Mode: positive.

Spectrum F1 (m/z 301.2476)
strong (>30%): 84.0804 [C5H10N+] 301.2480 [C16H33N2O3+ (precursor)]
medium (5-30%): 130.0859 [C6H12NO2+]
weak (<5%): 283.2375 [C16H31N2O2+ loss of H2O]
Identity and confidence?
Likely formula C16H32N2O3 ([M+H]+, ion C16H33N2O3+). Eluted at 425 s.
Possible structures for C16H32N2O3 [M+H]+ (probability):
Lys-C10:0, CCCCCCCCCC(=O)NC(CCCCN)C(=O)O: 0.22
not listed: 0.78

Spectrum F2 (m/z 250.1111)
strong (>30%): 134.0455 [C5H4N5+] 182.0490 [C6H8N5S+ loss of C5H8] 250.1114 [C11H16N5S+ (precursor)]
medium (5-30%): 165.0219 [C6H5N4S+ loss of C5H11N]
weak (<5%): 69.0697
What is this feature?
Likely formula C11H15N5S ([M+H]+, ion C11H16N5S+). Eluted at 429 s.
Possible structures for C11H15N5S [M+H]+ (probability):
N-(3-methylbut-2-enyl)-2-methylsulfanyl-7H-purin-6-amine, CSc1nc(NCC=C(C)C)c2[nH]cnc2n1: 0.34
not listed: 0.66

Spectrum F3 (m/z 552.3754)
strong (>30%): 70.0647 [C4H8N+] 183.1487 211.1440 [C11H19N2O2+] 229.1543 [C11H21N2O3+] 552.3745 [C28H50N5O6+ (precursor)]
medium (5-30%): 86.0959 [C5H12N+] 116.0700 [C5H10NO2+] 126.0552 [C6H8NO2+] 329.1813 [C14H25N4O5+]
weak (<5%): 155.0816 [C7H11N2O2+]
Which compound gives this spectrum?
Likely formula C28H49N5O6 ([M+H]+, ion C28H50N5O6+). Eluted at 390 s.
Possible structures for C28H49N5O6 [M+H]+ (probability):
CC(C)CC(N)C(=O)N1CCCC1C(=O)NC(CC(C)C)C(=O)N1CCCC1C(=O)NC(CC(C)C)C(=O)O: 0.22
CCC(C)C(N)C(=O)N1CCCC1C(=O)NC(C(=O)N1CCCC1C(=O)NC(C(=O)O)C(C)CC)C(C)CC (in silico): 0.14
not listed: 0.64

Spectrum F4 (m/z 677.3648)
strong (>30%): 70.0649 [C4H8N+] 127.0864 [C6H11N2O+] 155.0811 [C7H11N2O2+] 183.1490 211.1443 [C11H19N2O2+] 376.2226 [C20H30N3O4+] 677.3655 [C36H49N6O7+ (precursor)]
medium (5-30%): 86.0963 [C5H12N+] 120.0808 [C8H10N+] 217.1336 [C13H17N2O+] 245.1291 [C14H17N2O2+] 279.1699 [C15H23N2O3+] 284.1396 302.1501
weak (<5%): 212.1465 229.1552 256.1429 512.2869
Identity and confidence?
Likely formula C36H48N6O7 ([M+H]+, ion C36H49N6O7+). Eluted at 420 s.
Possible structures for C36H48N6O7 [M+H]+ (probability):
CC(C)CC(NC(=O)C1CCCN1C(=O)C(Cc1ccccc1)NC(=O)C1CCCN1C(=O)CN)C(=O)NC(Cc1ccccc1)C(=O)O (in silico): 0.11
CCC(C)C(NC(=O)C1CCCN1C(=O)C(Cc1ccccc1)NC(=O)C1CCCN1C(=O)CN)C(=O)NC(Cc1ccccc1)C(=O)O (in silico): 0.05
not listed: 0.84

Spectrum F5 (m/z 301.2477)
strong (>30%): 84.0805 [C5H10N+] 130.0862 [C6H12NO2+ (*C(CCCCN)C(=O)O)] 301.2481 [C16H33N2O3+ (precursor)]
medium (5-30%): 85.0839 147.1124 [C6H15N2O2+ (*NC(CCCCN)C(=O)O)]
weak (<5%): 95.0854 [C7H11+] 238.2160 [C15H28NO+ loss of CH5NO2] 283.2383
Annotation?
Lys-C10:0, C16H32N2O3, [M+H]+, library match (level 2). SMILES CCCCCCCCCC(=O)NC(CCCCN)C(=O)O Stereochemistry is not determined. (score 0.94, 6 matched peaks). Eluted at 427 s.

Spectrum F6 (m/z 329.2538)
strong (>30%): 329.2542 [C16H33N4O3+ (precursor)]
medium (5-30%): 70.0649 [C4H8N+] 112.0867 [C5H10N3+] 116.0705 [C5H10NO2+] 130.0972 [C5H12N3O+] 158.0922 [C6H12N3O2+] 175.1189 [C6H15N4O2+]
weak (<5%): 72.0803 [C4H10N+] 85.1014 [C6H13+] 95.0853 [C7H11+] 270.2066 [C15H28NO3+ loss of CH5N3] 312.2285 [C16H30N3O3+ loss of NH3]
What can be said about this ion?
Likely formula C16H32N4O3 ([M+H]+, ion C16H33N4O3+). Class: Carboxylic acids and derivatives. Eluted at 440 s.

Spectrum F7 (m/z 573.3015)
strong (>30%): 70.0650 [C4H8N+] 229.1543 [C11H21N2O3+]
medium (5-30%): 120.0803 [C8H10N+] 127.0863 [C6H11N2O+] 155.0815 [C7H11N2O2+] 183.1483 198.0866 [C8H12N3O3+] 217.1332 [C13H17N2O+] 230.1574 317.1604 [C16H21N4O3+] 345.1553 [C17H21N4O4+] 473.2754 [C25H37N4O5+] 530.2951 [C27H40N5O6+ loss of HNCO] 573.3035 [C28H41N6O7+ (precursor)]
weak (<5%): 86.0962
What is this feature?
Likely formula C28H40N6O7 ([M+H]+, ion C28H41N6O7+). Eluted at 391 s.

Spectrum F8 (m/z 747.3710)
strong (>30%): 70.0649 [C4H8N+] 233.1288 [C13H17N2O2+] 261.1240 [C14H17N2O3+] 376.1876
medium (5-30%): 86.0966 [C5H12N+] 116.0708 [C5H10NO2+] 183.1501 211.1446 [C11H19N2O2+] 279.1345 632.3094 747.3727 [C39H51N6O9+ (precursor)]
weak (<5%): 229.1554 469.2502 604.3149 [C38H42N3O4+]
Which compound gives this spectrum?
Likely formula C39H50N6O9 ([M+H]+, ion C39H51N6O9+). Eluted at 394 s.
Possible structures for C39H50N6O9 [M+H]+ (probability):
CC(C)CC(NC(=O)C(Cc1ccccc1)NC(=O)C1CCC(=O)N1)C(=O)N1CCCC1C(=O)NC(Cc1ccc(O)cc1)C(=O)N1CCCC1C(=O)O (in silico): 0.18
not listed: 0.82

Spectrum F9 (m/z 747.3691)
strong (>30%): 70.0650 [C4H8N+] 233.1287 [C13H17N2O2+] 376.1871
medium (5-30%): 86.0965 [C5H12N+] 116.0706 [C5H10NO2+] 136.0756 [C8H10NO+] 234.1320 261.1237 [C14H17N2O3+] 279.1344 604.3126 632.3089 747.3724 [C39H51N6O9+ (precursor)]
weak (<5%): 183.1493 211.1443 231.1139 344.1962 372.1921 469.2453
What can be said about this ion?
Likely formula C39H50N6O9 ([M+H]+, ion C39H51N6O9+). Eluted at 421 s.
Possible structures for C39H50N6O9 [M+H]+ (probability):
CC(C)CC(NC(=O)C(Cc1ccccc1)NC(=O)C1CCC(=O)N1)C(=O)N1CCCC1C(=O)NC(Cc1ccc(O)cc1)C(=O)N1CCCC1C(=O)O (in silico): 0.18
not listed: 0.82

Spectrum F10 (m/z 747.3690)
strong (>30%): 70.0648 [C4H8N+] 233.1276 [C13H17N2O2+] 376.1856 [C19H26N3O5+]
medium (5-30%): 86.0959 [C5H12N+] 116.0702 [C5H10NO2+] 136.0754 [C8H10NO+] 211.1441 [C11H19N2O2+] 261.1227 [C14H17N2O3+] 279.1335 632.3070 [C34H42N5O7+] 747.3698 [C39H51N6O9+ (precursor)]
weak (<5%): 229.1534 244.1285 344.1909 372.1937 469.2420
Annotation?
Likely formula C39H50N6O9 ([M+H]+, ion C39H51N6O9+). Eluted at 407 s.
Possible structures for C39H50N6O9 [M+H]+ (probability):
CC(C)CC(NC(=O)C(Cc1ccccc1)NC(=O)C1CCC(=O)N1)C(=O)N1CCCC1C(=O)NC(Cc1ccc(O)cc1)C(=O)N1CCCC1C(=O)O (in silico): 0.10
not listed: 0.90

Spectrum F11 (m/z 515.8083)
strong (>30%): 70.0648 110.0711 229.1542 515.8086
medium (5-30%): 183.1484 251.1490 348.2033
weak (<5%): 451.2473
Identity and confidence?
Unknown. Eluted at 431 s.

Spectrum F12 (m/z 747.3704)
strong (>30%): 70.0648 [C4H8N+] 233.1279 [C13H17N2O2+] 261.1234 [C14H17N2O3+] 376.1870 632.3073 [C34H42N5O7+]
medium (5-30%): 86.0961 [C5H12N+] 136.0759 [C8H10NO+] 211.1442 [C11H19N2O2+] 229.1542 [C11H21N2O3+] 245.1128 279.1340 747.3724 [C39H51N6O9+ (precursor)]
Best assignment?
Likely formula C39H50N6O9 ([M+H]+, ion C39H51N6O9+). Eluted at 392 s.
Possible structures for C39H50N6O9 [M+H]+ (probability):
CC(C)CC(NC(=O)C(Cc1ccccc1)NC(=O)C1CCC(=O)N1)C(=O)N1CCCC1C(=O)NC(Cc1ccc(O)cc1)C(=O)N1CCCC1C(=O)O (in silico): 0.16
not listed: 0.84

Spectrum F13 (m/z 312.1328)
strong (>30%): 156.0802 [C11H10N+] 295.1063 [C17H15N2O3+ loss of NH3] 312.1334 [C17H18N3O3+ (precursor)]
medium (5-30%): 168.0810 [C12H10N+]
weak (<5%): 70.0640 [C4H8N+] 130.0653 [C9H8N+]
What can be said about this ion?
Likely formula C17H17N3O3 ([M+H]+, ion C17H18N3O3+). Eluted at 398 s.
Possible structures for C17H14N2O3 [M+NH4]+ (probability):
Rosoxacin, CCn1cc(C(=O)O)c(=O)c2ccc(-c3ccncc3)cc21: 0.11
not listed: 0.89

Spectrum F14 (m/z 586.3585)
strong (>30%): 70.0649 [C4H8N+] 183.1489 211.1435 [C11H19N2O2+] 263.1390 [C14H19N2O3+] 586.3594 [C31H48N5O6+ (precursor)]
medium (5-30%): 86.0962 [C5H12N+] 229.1549 [C11H21N2O3+] 244.1287 [C10H18N3O4+]
weak (<5%): 98.0599 [C5H8NO+] 126.0547 [C6H8NO2+] 155.0813
Best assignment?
Ion formula C31H48N5O6+; adduct and structure open. Eluted at 401 s.

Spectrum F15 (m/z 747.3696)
strong (>30%): 70.0649 [C4H8N+] 233.1281 [C13H17N2O2+] 261.1228 [C14H17N2O3+] 376.1860 [C19H26N3O5+]
medium (5-30%): 86.0962 [C5H12N+] 116.0701 [C5H10NO2+] 136.0754 [C8H10NO+] 234.1311 279.1337 632.3073 [C34H42N5O7+] 747.3701 [C39H51N6O9+ (precursor)]
weak (<5%): 211.1440 231.1123 344.1963 372.1912 [C20H26N3O4+] 469.2446 489.2713 604.3124
Which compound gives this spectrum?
Likely formula C39H50N6O9 ([M+H]+, ion C39H51N6O9+). Class: Polypeptides. Eluted at 424 s.
Possible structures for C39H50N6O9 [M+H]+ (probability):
CC(C)CC(NC(=O)C(Cc1ccccc1)NC(=O)C1CCC(=O)N1)C(=O)N1CCCC1C(=O)NC(Cc1ccc(O)cc1)C(=O)N1CCCC1C(=O)O (in silico): 0.18
not listed: 0.82

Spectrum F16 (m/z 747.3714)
strong (>30%): 70.0647 [C4H8N+] 233.1275 [C13H17N2O2+] 376.1858 [C19H26N3O5+] 632.3059 [C34H42N5O7+]
medium (5-30%): 86.0960 [C5H12N+] 116.0701 [C5H10NO2+] 136.0745 [C8H10NO+] 183.1486 244.1288 [C10H18N3O4+] 261.1225 [C14H17N2O3+] 279.1339 604.3121 747.3695 [C39H51N6O9+ (precursor)]
weak (<5%): 211.1434 [C11H19N2O2+] 229.1538 469.2436
Which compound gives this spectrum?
Likely formula C39H50N6O9 ([M+H]+, ion C39H51N6O9+). Eluted at 398 s.
Possible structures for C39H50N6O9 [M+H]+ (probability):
CC(C)CC(NC(=O)C(Cc1ccccc1)NC(=O)C1CCC(=O)N1)C(=O)N1CCCC1C(=O)NC(Cc1ccc(O)cc1)C(=O)N1CCCC1C(=O)O (in silico): 0.16
not listed: 0.84

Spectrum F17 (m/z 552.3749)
strong (>30%): 70.0648 [C4H8N+] 183.1488 211.1435 [C11H19N2O2+] 229.1543 [C11H21N2O3+] 552.3752 [C28H50N5O6+ (precursor)]
medium (5-30%): 86.0964 [C5H12N+] 116.0701 [C5H10NO2+] 230.1575 324.2274 [C17H30N3O3+]
weak (<5%): 212.1474
Annotation?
Likely formula C28H49N5O6 ([M+H]+, ion C28H50N5O6+). Class: Carboxylic acids and derivatives. Eluted at 387 s.
Possible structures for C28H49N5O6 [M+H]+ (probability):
CC(C)CC(N)C(=O)N1CCCC1C(=O)NC(CC(C)C)C(=O)N1CCCC1C(=O)NC(CC(C)C)C(=O)O: 0.22
CCC(C)C(N)C(=O)N1CCCC1C(=O)NC(C(=O)N1CCCC1C(=O)NC(C(=O)O)C(C)CC)C(C)CC (in silico): 0.14
not listed: 0.64

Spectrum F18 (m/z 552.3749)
strong (>30%): 70.0646 [C4H8N+] 183.1487 211.1433 [C11H19N2O2+] 229.1538 [C11H21N2O3+] 552.3740 [C28H50N5O6+ (precursor)]
medium (5-30%): 86.0961 [C5H12N+] 116.0698 [C5H10NO2+] 230.1574 324.2282 [C17H30N3O3+]
Annotation?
Likely formula C28H49N5O6 ([M+H]+, ion C28H50N5O6+). Class: Carboxylic acids and derivatives. Eluted at 388 s.
Possible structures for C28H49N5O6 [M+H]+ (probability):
CC(C)CC(N)C(=O)N1CCCC1C(=O)NC(CC(C)C)C(=O)N1CCCC1C(=O)NC(CC(C)C)C(=O)O: 0.22
CCC(C)C(N)C(=O)N1CCCC1C(=O)NC(C(=O)N1CCCC1C(=O)NC(C(=O)O)C(C)CC)C(C)CC (in silico): 0.14
not listed: 0.64

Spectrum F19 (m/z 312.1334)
strong (>30%): 156.0799 [C11H10N+] 295.1071 [C17H15N2O3+ loss of NH3] 312.1332 [C17H18N3O3+ (precursor)]
medium (5-30%): 168.0793 [C12H10N+] 194.0967 [C14H12N+]
weak (<5%): 104.0537 129.0689 [C10H9+] 222.0898 [C15H12NO+ loss of C2H6N2O2] 249.1025 [C16H13N2O+ loss of CH5NO2]
Identity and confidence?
Ion formula C17H18N3O3+; adduct and structure open. Eluted at 399 s.

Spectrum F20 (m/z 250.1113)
strong (>30%): 134.0457 [C5H4N5+] 182.0492 [C6H8N5S+ loss of C5H8] 250.1115 [C11H16N5S+ (precursor)]
medium (5-30%): 165.0222 [C6H5N4S+ loss of C5H11N]
weak (<5%): 69.0696
What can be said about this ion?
Likely formula C11H15N5S ([M+H]+, ion C11H16N5S+). Eluted at 431 s.
Possible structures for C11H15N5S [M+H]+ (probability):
N-(3-methylbut-2-enyl)-2-methylsulfanyl-7H-purin-6-amine, CSc1nc(NCC=C(C)C)c2[nH]cnc2n1: 0.34
not listed: 0.66

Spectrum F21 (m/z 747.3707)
strong (>30%): 70.0650 [C4H8N+] 233.1284 [C13H17N2O2+] 376.1865 [C19H26N3O5+]
medium (5-30%): 86.0965 [C5H12N+] 136.0762 [C8H10NO+] 183.1491 211.1443 [C11H19N2O2+] 261.1233 [C14H17N2O3+] 279.1346 604.3134 632.3079 [C34H42N5O7+] 747.3719 [C39H51N6O9+ (precursor)]
weak (<5%): 372.1922
Which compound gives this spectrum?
Likely formula C39H50N6O9 ([M+H]+, ion C39H51N6O9+). Class: Polypeptides. Eluted at 409 s.
Possible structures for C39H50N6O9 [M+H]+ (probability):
CC(C)CC(NC(=O)C(Cc1ccccc1)NC(=O)C1CCC(=O)N1)C(=O)N1CCCC1C(=O)NC(Cc1ccc(O)cc1)C(=O)N1CCCC1C(=O)O (in silico): 0.18
not listed: 0.82

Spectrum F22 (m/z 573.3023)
strong (>30%): 70.0648 [C4H8N+] 229.1542 [C11H21N2O3+]
medium (5-30%): 127.0860 [C6H11N2O+] 155.0809 [C7H11N2O2+] 198.0868 [C8H12N3O3+] 217.1332 [C13H17N2O+] 230.1572 317.1601 345.1550 [C17H21N4O4+] 473.2758 [C25H37N4O5+] 530.2970 [C27H40N5O6+ loss of HNCO] 573.3022 [C28H41N6O7+ (precursor)]
weak (<5%): 86.0963 170.0919 183.1491 274.1548 [C15H20N3O2+]
Annotation?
Likely formula C28H40N6O7 ([M+H]+, ion C28H41N6O7+). Eluted at 389 s.

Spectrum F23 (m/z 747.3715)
strong (>30%): 70.0648 [C4H8N+] 233.1276 [C13H17N2O2+] 376.1856 [C19H26N3O5+] 632.3060 [C34H42N5O7+]
medium (5-30%): 86.0960 [C5H12N+] 116.0700 [C5H10NO2+] 136.0751 [C8H10NO+] 211.1437 [C11H19N2O2+] 261.1223 [C14H17N2O3+] 279.1337 604.3094 [C33H42N5O6+] 747.3675 [C39H51N6O9+ (precursor)]
weak (<5%): 229.1519 244.1271 341.1826 372.1916 469.2439
Annotation?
Likely formula C39H50N6O9 ([M+H]+, ion C39H51N6O9+). Eluted at 406 s.
Possible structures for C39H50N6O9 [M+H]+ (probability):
CC(C)CC(NC(=O)C(Cc1ccccc1)NC(=O)C1CCC(=O)N1)C(=O)N1CCCC1C(=O)NC(Cc1ccc(O)cc1)C(=O)N1CCCC1C(=O)O (in silico): 0.18
not listed: 0.82

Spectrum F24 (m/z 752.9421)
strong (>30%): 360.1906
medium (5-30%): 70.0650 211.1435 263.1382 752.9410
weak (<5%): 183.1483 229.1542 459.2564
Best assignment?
No annotation. Eluted at 430 s.

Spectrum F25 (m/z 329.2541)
strong (>30%): 329.2538 [C16H33N4O3+ (precursor)]
medium (5-30%): 70.0648 [C4H8N+] 112.0866 [C5H10N3+] 116.0699 [C5H10NO2+] 158.0920 [C6H12N3O2+] 175.1185 [C6H15N4O2+]
weak (<5%): 95.0852 [C7H11+]
What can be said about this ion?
Likely formula C16H32N4O3 ([M+H]+, ion C16H33N4O3+). Eluted at 438 s.

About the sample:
Organism or sample type: Burkholderia multivorans
MS platform: impact II
Sample: extract: solid-phase extraction; treatment: untreated control; medium: LB; strain: CF1; time: 48 h
Dataset: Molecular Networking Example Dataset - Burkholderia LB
